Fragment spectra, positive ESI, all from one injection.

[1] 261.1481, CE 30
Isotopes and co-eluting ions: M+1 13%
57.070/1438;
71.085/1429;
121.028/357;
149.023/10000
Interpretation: Ion formula C16H21O3+; adduct and structure open. Class: Benzene and substituted derivatives. Estimated probability 1.00. tR 1873 s.
Annotated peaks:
- 57.070 C4H9+
- 71.085 C5H11+ (loss of C11H10O3)
- 149.023 C8H5O3+ (loss of C8H16)

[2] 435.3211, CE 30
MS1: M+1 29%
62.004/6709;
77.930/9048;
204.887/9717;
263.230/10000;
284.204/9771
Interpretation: Unknown. tR 1879 s.

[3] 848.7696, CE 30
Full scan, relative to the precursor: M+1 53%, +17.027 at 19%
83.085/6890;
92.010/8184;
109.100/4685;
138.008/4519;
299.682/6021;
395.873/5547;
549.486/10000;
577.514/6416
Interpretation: Likely formula C53H98O6 ([M+NH4]+, ion C53H102NO6+). Class: Glycerolipids. Estimated probability 0.96. tR 1871 s.
Annotated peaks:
- 83.085 C6H11+
- 109.100 C8H13+
- 549.486 C35H65O4+

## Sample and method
Organism or sample type: Mus musculus
Mass spectrometer: Thermo Q Exactive Orbitrap
Preparation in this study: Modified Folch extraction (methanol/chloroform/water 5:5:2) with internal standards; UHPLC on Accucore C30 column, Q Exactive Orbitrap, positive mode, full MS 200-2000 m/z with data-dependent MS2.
Time: 96 h
Treatment: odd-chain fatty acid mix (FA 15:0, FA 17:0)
Genotype: wild type
Strain: 3T3-L1
Dose: 100 uM
Material: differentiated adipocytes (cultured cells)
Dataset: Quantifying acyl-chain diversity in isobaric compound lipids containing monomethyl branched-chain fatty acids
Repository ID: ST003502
